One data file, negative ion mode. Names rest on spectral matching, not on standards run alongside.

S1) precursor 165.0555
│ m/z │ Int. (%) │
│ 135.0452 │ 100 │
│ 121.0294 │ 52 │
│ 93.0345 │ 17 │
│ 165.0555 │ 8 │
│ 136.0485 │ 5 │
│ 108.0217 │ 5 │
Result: Composition C9H9O3-; not identified further. Energy setting: 27.5.
Annotated peaks: 165.0555 precursor; 135.0452 C8H7O2- (CH2O lost); 121.0294 C7H5O2- (C2H4O lost); 93.0345 C6H5O- (C3H4O2 lost)

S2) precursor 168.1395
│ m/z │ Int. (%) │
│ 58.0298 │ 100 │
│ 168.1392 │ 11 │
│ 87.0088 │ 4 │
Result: Ion C10H18NO-, likely [M-H]- of C10H19NO; structure open. Energy setting: 27.5.
Annotated peaks: 168.1392 precursor; 58.0298 C2H4NO-

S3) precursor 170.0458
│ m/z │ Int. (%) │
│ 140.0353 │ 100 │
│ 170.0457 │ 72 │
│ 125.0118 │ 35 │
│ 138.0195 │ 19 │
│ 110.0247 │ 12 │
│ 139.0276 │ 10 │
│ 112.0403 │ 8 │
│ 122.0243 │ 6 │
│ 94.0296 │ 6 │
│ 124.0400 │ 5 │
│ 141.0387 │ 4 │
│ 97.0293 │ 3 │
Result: Composition C7H8NO4-; not identified further. Energy setting: 27.5.
Annotated peaks: 170.0457 precursor; 140.0353 C6H6NO3- (CH2O lost); 139.0276 C6H5NO3-•; 138.0195 C6H4NO3- (CH4O lost); 125.0118 C5H3NO3-•; 124.0400 C6H6NO2- (CH2O2 lost); 122.0243 C6H4NO2- (CH4O2 lost); 112.0403 C5H6NO2- (C2H2O2 lost); 110.0247 C5H4NO2- (C2H4O2 lost); 94.0296 C5H4NO- (C2H4O3 lost)

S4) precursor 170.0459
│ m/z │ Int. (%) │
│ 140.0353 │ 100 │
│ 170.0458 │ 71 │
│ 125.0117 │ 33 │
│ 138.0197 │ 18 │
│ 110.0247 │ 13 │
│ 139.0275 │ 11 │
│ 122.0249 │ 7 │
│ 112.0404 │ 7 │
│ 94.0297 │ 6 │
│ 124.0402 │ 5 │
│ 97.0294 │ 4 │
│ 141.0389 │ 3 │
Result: Composition C7H8NO4-; not identified further. Energy setting: 27.5.
Annotated peaks: 170.0458 precursor; 140.0353 C6H6NO3- (CH2O lost); 139.0275 C6H5NO3-•; 138.0197 C6H4NO3- (CH4O lost); 125.0117 C5H3NO3-•; 124.0402 C6H6NO2- (CH2O2 lost); 122.0249 C6H4NO2- (CH4O2 lost); 112.0404 C5H6NO2- (C2H2O2 lost); 110.0247 C5H4NO2- (C2H4O2 lost); 97.0294 C5H5O2- (C2H3NO2 lost); 94.0297 C5H4NO- (C2H4O3 lost)

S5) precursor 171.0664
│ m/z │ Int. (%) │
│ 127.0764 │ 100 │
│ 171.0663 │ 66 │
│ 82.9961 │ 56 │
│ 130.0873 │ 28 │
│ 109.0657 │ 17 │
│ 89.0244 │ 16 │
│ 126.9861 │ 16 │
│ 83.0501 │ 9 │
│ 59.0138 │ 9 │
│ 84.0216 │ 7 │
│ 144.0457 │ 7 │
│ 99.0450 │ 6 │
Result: Ion C8H11O4-, likely [M-H]- of C8H12O4; structure open. Energy setting: 27.5.
Annotated peaks: 171.0663 precursor; 127.0764 C7H11O2- (CO2 lost); 109.0657 C7H9O- (CH2O3 lost); 99.0450 C5H7O2- (C3H4O2 lost); 89.0244 C3H5O3- (C5H6O lost); 83.0501 C5H7O- (C3H4O3 lost); 59.0138 C2H3O2-

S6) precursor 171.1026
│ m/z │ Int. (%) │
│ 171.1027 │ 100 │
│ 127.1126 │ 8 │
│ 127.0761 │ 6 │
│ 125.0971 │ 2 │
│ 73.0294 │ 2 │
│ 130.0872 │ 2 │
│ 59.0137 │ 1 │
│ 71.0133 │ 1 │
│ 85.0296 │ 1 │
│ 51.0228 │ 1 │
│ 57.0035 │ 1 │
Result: Level 4: C9H15O3-. Energy setting: 27.5.
Annotated peaks: 171.1027 precursor; 127.1126 C8H15O- (CO2 lost); 127.0761 C7H11O2- (C2H4O lost); 125.0971 C8H13O- (CH2O2 lost); 85.0296 C4H5O2- (C5H10O lost); 73.0294 C3H5O2- (C6H10O lost); 71.0133 C3H3O2-; 59.0137 C2H3O2-

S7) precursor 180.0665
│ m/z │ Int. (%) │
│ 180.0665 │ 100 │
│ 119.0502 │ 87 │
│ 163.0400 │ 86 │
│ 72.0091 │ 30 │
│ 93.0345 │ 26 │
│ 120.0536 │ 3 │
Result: Level 2: Tyrosine | C9H11NO3 | [M-H]- | NC(Cc1ccc(O)cc1)C(=O)O. Class: Organic acids and derivatives > Carboxylic acids and derivatives. Energy setting: 27.5.
Annotated peaks: 180.0665 precursor; 163.0400 C9H7O3- (NH3 lost); 119.0502 C8H7O- (CH3NO2 lost); 93.0345 C6H5O- (piece *c1ccc(O)cc1); 72.0091 C2H2NO2-

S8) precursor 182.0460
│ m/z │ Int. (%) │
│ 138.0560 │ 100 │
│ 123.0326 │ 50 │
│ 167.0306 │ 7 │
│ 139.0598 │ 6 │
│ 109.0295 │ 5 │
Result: Ion C8H8NO4-, likely [M-H]- of C8H9NO4; structure open. Energy setting: 27.5.
Annotated peaks: 138.0560 C7H8NO2- (CO2 lost); 123.0326 C6H5NO2-•; 109.0295 C6H5O2- (C2H3NO2 lost)

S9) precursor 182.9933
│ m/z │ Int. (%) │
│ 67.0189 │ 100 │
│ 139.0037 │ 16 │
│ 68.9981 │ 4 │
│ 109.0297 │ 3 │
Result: Ion C7H3O6-, likely [M-H]- of C7H4O6; structure open. Energy setting: 27.5.
Possible structures for C7H4O6 [M-H]- (probability): Chelidonic acid, O=C(O)c1cc(=O)cc(C(=O)O)o1: 0.12; O=C(O)C=C1OC(C(=O)O)=CC1=O (in silico): 0.05; 3-(2,5-dioxofuran-3-yl)-2-oxopropanoic acid, O=C1C=C(CC(=O)C(=O)O)C(=O)O1: 0.05; not listed: 0.78
Annotated peaks: 67.0189 C4H3O-

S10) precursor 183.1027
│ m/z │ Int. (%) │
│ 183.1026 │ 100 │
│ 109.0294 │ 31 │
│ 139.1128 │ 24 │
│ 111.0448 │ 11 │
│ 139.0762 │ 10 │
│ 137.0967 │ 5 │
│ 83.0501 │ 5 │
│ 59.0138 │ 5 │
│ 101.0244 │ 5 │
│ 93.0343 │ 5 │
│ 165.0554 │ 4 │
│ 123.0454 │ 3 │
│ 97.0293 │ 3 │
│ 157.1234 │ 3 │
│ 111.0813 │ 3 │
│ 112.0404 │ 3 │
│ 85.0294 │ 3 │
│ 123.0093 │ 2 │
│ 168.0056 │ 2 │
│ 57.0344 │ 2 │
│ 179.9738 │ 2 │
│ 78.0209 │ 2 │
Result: Best ion formula, uncertain: C10H15O3-. Energy setting: 27.5.
Annotated peaks: 183.1026 precursor; 139.1128 C9H15O- (CO2 lost); 139.0762 C8H11O2- (C2H4O lost); 137.0967 C9H13O- (CH2O2 lost); 123.0454 C7H7O2- (C3H8O lost); 111.0813 C7H11O- (C3H4O2 lost); 111.0448 C6H7O2- (C4H8O lost); 109.0294 C6H5O2- (C4H10O lost); 101.0244 C4H5O3- (C6H10 lost); 97.0293 C5H5O2- (C5H10O lost); 93.0343 C6H5O- (C4H10O2 lost); 85.0294 C4H5O2- (C6H10O lost); 83.0501 C5H7O-; 59.0138 C2H3O2-; 57.0344 C3H5O-

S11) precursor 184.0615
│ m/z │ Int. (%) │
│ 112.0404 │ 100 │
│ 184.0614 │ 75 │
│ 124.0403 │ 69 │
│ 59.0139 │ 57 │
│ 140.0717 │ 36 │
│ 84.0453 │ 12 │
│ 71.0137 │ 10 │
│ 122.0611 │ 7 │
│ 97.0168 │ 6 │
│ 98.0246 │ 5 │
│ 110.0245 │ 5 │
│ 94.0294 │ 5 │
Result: Composition C8H10NO4-; not identified further. Energy setting: 27.5.
Annotated peaks: 184.0614 precursor; 140.0717 C7H10NO2- (CO2 lost); 124.0403 C6H6NO2- (C2H4O2 lost); 122.0611 C7H8NO- (CH2O3 lost); 112.0404 C5H6NO2- (C3H4O2 lost); 110.0245 C5H4NO2- (C3H6O2 lost); 98.0246 C4H4NO2- (C4H6O2 lost); 94.0294 C5H4NO- (C3H6O3 lost); 84.0453 C4H6NO-; 71.0137 C3H3O2-; 59.0139 C2H3O2-

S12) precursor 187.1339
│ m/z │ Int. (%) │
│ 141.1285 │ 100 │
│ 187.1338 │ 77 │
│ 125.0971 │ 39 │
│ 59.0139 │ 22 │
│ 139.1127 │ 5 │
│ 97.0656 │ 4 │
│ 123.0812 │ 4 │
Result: Composition C10H19O3-; not identified further. Energy setting: 27.5.
Annotated peaks: 187.1338 precursor; 141.1285 C9H17O- (CH2O2 lost); 139.1127 C9H15O- (CH4O2 lost); 125.0971 C8H13O- (C2H6O2 lost); 123.0812 C8H11O- (C2H8O2 lost); 97.0656 C6H9O- (C4H10O2 lost); 59.0139 C2H3O2-

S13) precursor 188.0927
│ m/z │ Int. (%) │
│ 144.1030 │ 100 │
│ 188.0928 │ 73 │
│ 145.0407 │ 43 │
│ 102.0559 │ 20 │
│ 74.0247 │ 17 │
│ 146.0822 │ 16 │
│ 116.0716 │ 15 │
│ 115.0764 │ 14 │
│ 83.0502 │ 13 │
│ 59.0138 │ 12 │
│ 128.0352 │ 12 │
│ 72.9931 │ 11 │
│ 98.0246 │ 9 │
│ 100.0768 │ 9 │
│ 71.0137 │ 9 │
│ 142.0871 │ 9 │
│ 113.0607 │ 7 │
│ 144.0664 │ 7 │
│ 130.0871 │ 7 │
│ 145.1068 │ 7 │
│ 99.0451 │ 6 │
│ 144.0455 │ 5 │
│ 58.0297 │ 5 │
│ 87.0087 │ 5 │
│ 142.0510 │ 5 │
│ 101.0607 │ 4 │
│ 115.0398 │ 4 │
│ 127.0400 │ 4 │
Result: Composition C8H14NO4-; not identified further. Likely class: Carboxylic acids and derivatives. Energy setting: 27.5.
Annotated peaks: 188.0928 precursor; 146.0822 C6H12NO3- (C2H2O lost); 144.1030 C7H14NO2- (CO2 lost); 144.0664 C6H10NO3- (C2H4O lost); 142.0871 C7H12NO2- (CH2O2 lost); 142.0510 C6H8NO3- (C2H6O lost); 130.0871 C6H12NO2- (C2H2O2 lost); 128.0352 C5H6NO3- (C3H8O lost); 116.0716 C5H10NO2- (C3H4O2 lost); 115.0764 C6H11O2- (C2H3NO2 lost); 113.0607 C6H9O2- (C2H5NO2 lost); 102.0559 C4H8NO2- (C4H6O2 lost); 101.0607 C5H9O2- (C3H5NO2 lost); 100.0768 C5H10NO- (C3H4O3 lost); 99.0451 C5H7O2- (C3H7NO2 lost); 98.0246 C4H4NO2- (C4H10O2 lost); 87.0087 C3H3O3-; 83.0502 C5H7O-; 74.0247 C2H4NO2-; 72.9931 C2HO3-; 71.0137 C3H3O2-; 59.0138 C2H3O2-; 58.0297 C2H4NO-

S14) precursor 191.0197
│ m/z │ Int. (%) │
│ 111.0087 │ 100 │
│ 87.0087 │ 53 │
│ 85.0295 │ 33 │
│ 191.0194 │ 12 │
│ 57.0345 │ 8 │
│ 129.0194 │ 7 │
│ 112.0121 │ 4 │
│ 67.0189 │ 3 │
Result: Neutral formula C6H8O7 ([M-H]-); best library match Citric acid, SMILES O=C(O)CC(O)(CC(=O)O)C(=O)O. Compound class: Organic acids and derivatives > Carboxylic acids and derivatives. Energy setting: 27.5.
Annotated peaks: 191.0194 precursor; 129.0194 C5H5O4- (CH2O3 lost); 111.0087 C5H3O3- (CH4O4 lost); 87.0087 C3H3O3-; 85.0295 C4H5O2-; 57.0345 C3H5O-

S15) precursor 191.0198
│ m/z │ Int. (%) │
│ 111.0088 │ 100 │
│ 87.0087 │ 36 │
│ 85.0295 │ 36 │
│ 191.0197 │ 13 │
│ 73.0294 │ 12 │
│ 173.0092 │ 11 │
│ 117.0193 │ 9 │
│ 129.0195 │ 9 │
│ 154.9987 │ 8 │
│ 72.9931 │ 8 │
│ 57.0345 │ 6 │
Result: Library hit: Citric acid; C6H8O7; [M-H]-; O=C(O)CC(O)(CC(=O)O)C(=O)O. The spectrum does not separate it from Isocitric acid (O=C(O)CC(C(=O)O)C(O)C(=O)O). Energy setting: 27.5.
Annotated peaks: 191.0197 precursor; 173.0092 C6H5O6- (H2O lost); 129.0195 C5H5O4- (CH2O3 lost); 111.0088 C5H3O3- (CH4O4 lost); 87.0087 C3H3O3-; 85.0295 C4H5O2-; 57.0345 C3H5O-

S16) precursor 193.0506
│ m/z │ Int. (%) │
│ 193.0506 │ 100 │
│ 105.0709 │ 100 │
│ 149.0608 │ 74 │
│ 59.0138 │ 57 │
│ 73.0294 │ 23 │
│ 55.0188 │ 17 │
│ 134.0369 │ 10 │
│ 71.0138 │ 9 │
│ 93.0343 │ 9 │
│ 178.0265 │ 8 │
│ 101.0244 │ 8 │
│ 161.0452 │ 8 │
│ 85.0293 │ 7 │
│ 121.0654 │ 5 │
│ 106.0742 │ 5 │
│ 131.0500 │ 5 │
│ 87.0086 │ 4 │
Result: Ion C10H9O4-, likely [M-H]- of C10H10O4; structure open. Energy setting: 27.5.
Annotated peaks: 193.0506 precursor; 149.0608 C9H9O2- (CO2 lost); 131.0500 C9H7O- (CH2O3 lost); 121.0654 C8H9O- (C2O3 lost); 105.0709 C8H9- (C2O4 lost); 101.0244 C4H5O3- (C6H4O lost); 93.0343 C6H5O-; 85.0293 C4H5O2-; 73.0294 C3H5O2-; 71.0138 C3H3O2-; 59.0138 C2H3O2-; 55.0188 C3H3O-

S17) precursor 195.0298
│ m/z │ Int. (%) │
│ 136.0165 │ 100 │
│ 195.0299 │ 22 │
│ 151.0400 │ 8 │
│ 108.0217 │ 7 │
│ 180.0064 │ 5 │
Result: Ion C9H7O5-, likely [M-H]- of C9H8O5; structure open. Energy setting: 27.5.
Possible structures for C9H8O5 [M-H]- (probability): 5-Carboxyvanillin, COc1cc(C=O)cc(C(=O)O)c1O: 0.13; 2-formyl-5-hydroxy-4-methoxybenzoic acid, COc1cc(C=O)c(C(=O)O)cc1O: 0.04; not listed: 0.83
Annotated peaks: 195.0299 precursor; 151.0400 C8H7O3- (CO2 lost); 136.0165 C7H4O3-•

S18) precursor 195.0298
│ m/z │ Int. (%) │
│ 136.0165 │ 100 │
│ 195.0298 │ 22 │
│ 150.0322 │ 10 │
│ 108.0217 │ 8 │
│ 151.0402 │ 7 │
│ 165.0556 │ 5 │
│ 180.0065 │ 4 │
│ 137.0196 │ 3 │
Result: Ion C9H7O5-, likely [M-H]- of C9H8O5; structure open. Energy setting: 27.5.
Possible structures for C9H8O5 [M-H]- (probability): 5-Carboxyvanillin, COc1cc(C=O)cc(C(=O)O)c1O: 0.13; 2-formyl-5-hydroxy-4-methoxybenzoic acid, COc1cc(C=O)c(C(=O)O)cc1O: 0.04; not listed: 0.83
Annotated peaks: 195.0298 precursor; 151.0402 C8H7O3- (CO2 lost); 150.0322 C8H6O3-•; 136.0165 C7H4O3-•

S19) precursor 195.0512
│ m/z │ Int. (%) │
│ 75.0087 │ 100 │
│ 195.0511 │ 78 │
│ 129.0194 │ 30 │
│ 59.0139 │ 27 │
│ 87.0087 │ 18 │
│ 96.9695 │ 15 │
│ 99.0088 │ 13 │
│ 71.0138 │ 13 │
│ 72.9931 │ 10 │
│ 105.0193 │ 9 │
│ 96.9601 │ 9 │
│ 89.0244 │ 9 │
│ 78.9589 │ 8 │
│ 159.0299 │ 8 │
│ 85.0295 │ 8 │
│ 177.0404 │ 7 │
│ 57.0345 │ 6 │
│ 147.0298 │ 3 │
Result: Level 3: C6H12O7 | [M-H]- | Gluconic acid or isomer | O=C(O)C(O)C(O)C(O)C(O)CO. Class: Organic oxygen compounds / Organooxygen compounds. Energy setting: 27.5.
Annotated peaks: 195.0511 precursor; 177.0404 C6H9O6- (H2O lost); 159.0299 C6H7O5- (2 H2O lost); 129.0194 C5H5O4- (CH6O3 lost); 99.0088 C4H3O3- (C2H8O4 lost); 89.0244 C3H5O3-; 87.0087 C3H3O3-; 85.0295 C4H5O2-; 75.0087 C2H3O3-; 72.9931 C2HO3-; 71.0138 C3H3O2-; 59.0139 C2H3O2-; 57.0345 C3H5O-

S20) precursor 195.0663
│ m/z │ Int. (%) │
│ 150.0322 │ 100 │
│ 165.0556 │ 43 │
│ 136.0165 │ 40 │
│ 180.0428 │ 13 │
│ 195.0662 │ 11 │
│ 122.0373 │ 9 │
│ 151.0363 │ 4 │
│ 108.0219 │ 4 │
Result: Ion C10H11O4-, likely [M-H]- of C10H12O4; structure open. Energy setting: 27.5.
Possible structures for C10H12O4 [M-H]- (probability): beta-Hydroxypropiovanillone, COc1cc(C(=O)CCO)ccc1O: 0.34; not listed: 0.66
Annotated peaks: 195.0662 precursor; 180.0428 C9H8O4-•; 165.0556 C9H9O3- (CH2O lost); 150.0322 C8H6O3-•; 136.0165 C7H4O3-•

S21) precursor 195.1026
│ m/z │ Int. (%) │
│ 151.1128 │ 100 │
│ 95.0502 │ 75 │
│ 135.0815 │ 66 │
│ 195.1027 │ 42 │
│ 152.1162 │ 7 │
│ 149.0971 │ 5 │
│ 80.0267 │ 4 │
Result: Composition C11H15O3-; not identified further. Energy setting: 27.5.
Annotated peaks: 195.1027 precursor; 151.1128 C10H15O- (CO2 lost); 149.0971 C10H13O- (CH2O2 lost); 135.0815 C9H11O- (C2H4O2 lost); 95.0502 C6H7O-

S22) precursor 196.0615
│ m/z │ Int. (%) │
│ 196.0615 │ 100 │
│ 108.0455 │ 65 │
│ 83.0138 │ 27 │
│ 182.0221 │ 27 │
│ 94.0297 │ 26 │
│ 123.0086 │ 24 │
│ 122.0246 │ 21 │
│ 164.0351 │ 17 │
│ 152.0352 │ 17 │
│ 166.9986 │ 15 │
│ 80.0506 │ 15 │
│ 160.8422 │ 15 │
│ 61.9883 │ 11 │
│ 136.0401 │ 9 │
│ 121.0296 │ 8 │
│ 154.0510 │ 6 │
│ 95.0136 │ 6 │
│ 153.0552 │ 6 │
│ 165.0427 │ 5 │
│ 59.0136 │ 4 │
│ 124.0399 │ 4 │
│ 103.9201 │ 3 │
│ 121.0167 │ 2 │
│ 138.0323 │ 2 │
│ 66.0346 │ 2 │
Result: Composition C9H10NO4-; not identified further. Energy setting: 27.5.
Annotated peaks: 196.0615 precursor; 164.0351 C8H6NO3- (CH4O lost); 154.0510 C7H8NO3- (C2H2O lost); 153.0552 C8H9O3- (HNCO lost); 152.0352 C7H6NO3- (C2H4O lost); 136.0401 C7H6NO2- (C2H4O2 lost); 124.0399 C6H6NO2- (C3H4O2 lost); 122.0246 C6H4NO2- (C3H6O2 lost); 121.0296 C7H5O2- (C2H5NO2 lost); 108.0455 C6H6NO- (C3H4O3 lost); 95.0136 C5H3O2-; 94.0297 C5H4NO-; 83.0138 C4H3O2-; 80.0506 C5H6N-; 59.0136 C2H3O2-

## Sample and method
Species named by the depositors: Triticum aestivum
Mass spectrometer: Q Exactive
Title: Reference metabolome of Triticum aestivum, several tissues, redundant spectra removed
